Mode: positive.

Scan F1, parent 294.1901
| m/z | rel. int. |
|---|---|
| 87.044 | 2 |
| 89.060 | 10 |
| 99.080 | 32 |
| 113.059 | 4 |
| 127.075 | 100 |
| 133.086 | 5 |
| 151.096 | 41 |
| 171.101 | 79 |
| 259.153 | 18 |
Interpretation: Likely formula C13H24O6 ([M+NH4]+, ion C13H28NO6+). Confidence 0.99. RT 142 s.
Structure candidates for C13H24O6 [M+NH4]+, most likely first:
- CC(=O)CCCCC(=O)OCCOCCOCCO (in silico) 17%
- something else 83%
Peak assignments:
- 89.060 C4H9O2+
- 99.080 C6H11O+
- 113.059 C6H9O2+
- 127.075 C7H11O2+
- 133.086 C6H13O3+
- 151.096 C6H15O4+
- 259.153 C13H23O5+

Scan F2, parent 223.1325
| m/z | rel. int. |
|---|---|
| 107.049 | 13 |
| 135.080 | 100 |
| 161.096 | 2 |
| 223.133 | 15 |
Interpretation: The ion is C13H19O3+. Confidence 1.00. RT 143 s.
Peak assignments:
- 107.049 C7H7O+
- 135.080 C9H11O+
- 223.133 C13H19O3+ precursor

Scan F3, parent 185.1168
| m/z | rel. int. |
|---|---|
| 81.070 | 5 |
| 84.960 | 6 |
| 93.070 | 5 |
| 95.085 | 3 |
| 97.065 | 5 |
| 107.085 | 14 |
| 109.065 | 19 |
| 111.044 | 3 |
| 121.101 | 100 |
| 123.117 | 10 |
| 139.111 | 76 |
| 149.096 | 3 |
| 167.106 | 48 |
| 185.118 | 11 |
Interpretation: The ion is C10H17O3+. Confidence 1.00. RT 143 s.
Peak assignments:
- 81.070 C6H9+
- 93.070 C7H9+
- 97.065 C6H9O+
- 107.085 C8H11+
- 109.065 C7H9O+
- 121.101 C9H13+
- 123.117 C9H15+
- 139.111 C9H15O+
- 167.106 C10H15O2+
- 185.118 C10H17O3+ precursor

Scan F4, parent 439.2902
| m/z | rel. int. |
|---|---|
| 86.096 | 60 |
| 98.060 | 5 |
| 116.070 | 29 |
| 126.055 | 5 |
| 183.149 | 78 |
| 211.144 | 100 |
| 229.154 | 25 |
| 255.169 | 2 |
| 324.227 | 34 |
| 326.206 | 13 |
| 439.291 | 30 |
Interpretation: Likely formula C22H38N4O5 ([M+H]+, ion C22H39N4O5+). Likely class: Polypeptides. Confidence 1.00. RT 144 s.
Structure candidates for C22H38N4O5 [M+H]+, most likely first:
- CC(C)CC(N)C(=O)N1CCCC1C(=O)NC(CC(C)C)C(=O)N1CCCC1C(=O)O (in silico) 7%
- CCC(C)C(N)C(=O)N1CCCC1C(=O)NC(CC(C)C)C(=O)N1CCCC1C(=O)O (in silico) 4%
- CCC(C)C(NC(=O)C1CCCN1C(=O)C(N)CC(C)C)C(=O)N1CCCC1C(=O)O (in silico) 3%
- something else 86%
Peak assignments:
- 86.096 C5H12N+
- 98.060 C5H8NO+
- 116.070 C5H10NO2+
- 126.055 C6H8NO2+
- 183.149 C10H19N2O+
- 211.144 C11H19N2O2+
- 229.154 C11H21N2O3+
- 324.227 C17H30N3O3+
- 326.206 C16H28N3O4+
- 439.291 C22H39N4O5+ precursor

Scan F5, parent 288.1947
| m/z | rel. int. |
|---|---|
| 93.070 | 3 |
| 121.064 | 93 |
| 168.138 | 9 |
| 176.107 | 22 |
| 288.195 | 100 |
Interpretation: The ion is C18H26NO2+. Confidence 0.99. RT 147 s.
Peak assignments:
- 121.064 C8H9O+
- 168.138 C10H18NO+
- 176.107 C11H14NO+
- 288.195 C18H26NO2+ precursor

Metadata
Sample origin: Homo sapiens
Instrument: Q Exactive
Run details: method: C18 reverse phase, ESI positive, Q Exactive; extract: methanol-water (1:1); material: tooth powder; clinical group: no disease reported
Title: phase2 1000 teeth
Keywords: Teeth, Stains
MassIVE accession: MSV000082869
